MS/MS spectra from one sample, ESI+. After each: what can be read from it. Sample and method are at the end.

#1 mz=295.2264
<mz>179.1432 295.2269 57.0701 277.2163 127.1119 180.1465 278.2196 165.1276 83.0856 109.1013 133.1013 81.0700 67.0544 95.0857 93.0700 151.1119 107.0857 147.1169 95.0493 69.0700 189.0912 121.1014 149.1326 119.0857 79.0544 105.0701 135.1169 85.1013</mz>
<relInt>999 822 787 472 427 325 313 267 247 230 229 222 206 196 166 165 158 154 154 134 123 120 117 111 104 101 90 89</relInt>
<label>"C12H19O+" "precursor" "C4H9+" "C18H29O2+ loss of H2O" "C8H15O+" "" "" "C11H17O+" "C6H11+" "C8H13+" "C10H13+" "C6H9+" "C5H7+" "C7H11+" "C7H9+" "C10H15O+" "C8H11+" "C11H15+" "C6H7O+" "C5H9+" "" "C9H13+" "C11H17+" "C9H11+" "C6H7+" "C8H9+" "C10H15+" "C6H13+"</label>
-> Composition C18H31O3+; not identified further. Observed at 18.0 min.

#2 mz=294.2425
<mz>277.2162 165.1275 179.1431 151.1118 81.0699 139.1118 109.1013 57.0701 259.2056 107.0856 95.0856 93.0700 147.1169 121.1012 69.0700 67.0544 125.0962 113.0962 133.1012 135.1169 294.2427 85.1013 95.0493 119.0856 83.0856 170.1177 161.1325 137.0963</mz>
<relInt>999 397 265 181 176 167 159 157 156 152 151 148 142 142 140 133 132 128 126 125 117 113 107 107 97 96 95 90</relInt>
<label>"C18H29O2+ loss of NH3" "C11H17O+" "C12H19O+" "C10H15O+" "C6H9+" "C9H15O+" "C8H13+" "C4H9+" "C18H27O+ loss of H2O + NH3" "C8H11+" "C7H11+" "C7H9+" "C11H15+" "C9H13+" "C5H9+" "C5H7+" "C8H13O+" "C7H13O+" "C10H13+" "C10H15+" "precursor" "C6H13+" "C6H7O+" "C9H11+" "C6H11+" "C9H16NO2+" "C12H17+" "C9H13O+"</label>
-> Composition C18H32NO2+; not identified further. Observed at 18.0 min.

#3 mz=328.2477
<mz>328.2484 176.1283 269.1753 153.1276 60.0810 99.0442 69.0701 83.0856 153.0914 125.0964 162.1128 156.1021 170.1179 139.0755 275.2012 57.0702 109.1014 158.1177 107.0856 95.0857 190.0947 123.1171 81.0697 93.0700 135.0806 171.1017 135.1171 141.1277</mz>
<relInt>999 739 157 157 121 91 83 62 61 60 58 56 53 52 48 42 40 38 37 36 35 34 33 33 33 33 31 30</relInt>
<label>"precursor" "C8H18NO3+" "C15H25O4+ loss of C3H9N" "C10H17O+" "C3H10N+" "C5H7O2+" "C5H9+" "C6H11+" "C9H13O2+" "C8H13O+" "C7H16NO3+" "C8H14NO2+" "C9H16NO2+" "C8H11O2+" "C18H27O2+ loss of 2 H2O + NH3" "C4H9+" "C8H13+" "C8H16NO2+" "C8H11+" "C7H11+" "" "C9H15+" "C6H9+" "C7H9+" "C9H11O+" "C9H15O3+" "C10H15+" "C9H17O+"</label>
-> Composition C18H34NO4+; not identified further. Observed at 18.0 min.
Structure candidates for C18H34NO4 [M]+, most likely first: 17% CCCCCCCC=CC(=O)OC(CC[N+](C)(C)C)CC(=O)O (in silico) | 83% something else

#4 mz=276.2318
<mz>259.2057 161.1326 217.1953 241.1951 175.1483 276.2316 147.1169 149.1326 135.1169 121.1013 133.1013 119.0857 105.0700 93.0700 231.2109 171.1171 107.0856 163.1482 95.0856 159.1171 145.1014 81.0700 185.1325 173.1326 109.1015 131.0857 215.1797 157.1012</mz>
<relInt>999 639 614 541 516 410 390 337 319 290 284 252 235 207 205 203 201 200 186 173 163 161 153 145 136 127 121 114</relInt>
<label>"C18H27O+ loss of NH3" "C12H17+" "C16H25+ loss of C2H5NO" "C18H25+ loss of H2O + NH3" "C13H19+" "precursor" "C11H15+" "C11H17+" "C10H15+" "C9H13+" "C10H13+" "C9H11+" "C8H9+" "C7H9+" "C17H27+ loss of CH3NO" "" "C8H11+" "C12H19+" "C7H11+" "C12H15+" "C11H13+" "C6H9+" "" "C13H17+" "C8H13+" "C10H11+" "C16H23+ loss of C2H7NO" ""</label>
-> Composition C18H30NO+; not identified further. Observed at 18.0 min.

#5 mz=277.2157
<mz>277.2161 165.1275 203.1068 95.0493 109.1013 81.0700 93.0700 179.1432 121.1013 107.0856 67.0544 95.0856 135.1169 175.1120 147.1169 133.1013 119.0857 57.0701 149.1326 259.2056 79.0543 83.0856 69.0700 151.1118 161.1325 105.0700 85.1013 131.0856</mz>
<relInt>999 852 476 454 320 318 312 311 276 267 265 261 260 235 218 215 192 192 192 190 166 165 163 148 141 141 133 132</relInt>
<label>"precursor" "C11H17O+" "" "C6H7O+" "C8H13+" "C6H9+" "C7H9+" "C12H19O+ loss of C6H10O" "C9H13+" "C8H11+" "C5H7+" "C7H11+" "C10H15+" "C12H15O+" "C11H15+" "C10H13+" "C9H11+" "C4H9+" "C11H17+" "C18H27O+ loss of H2O" "C6H7+" "C6H11+" "C5H9+" "C10H15O+" "C12H17+" "C8H9+" "C6H13+" "C10H11+"</label>
-> Composition C18H29O2+; not identified further. May be an in-source fragment. Observed at 17.9 min.

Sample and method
MS platform: Q Exactive HF
Run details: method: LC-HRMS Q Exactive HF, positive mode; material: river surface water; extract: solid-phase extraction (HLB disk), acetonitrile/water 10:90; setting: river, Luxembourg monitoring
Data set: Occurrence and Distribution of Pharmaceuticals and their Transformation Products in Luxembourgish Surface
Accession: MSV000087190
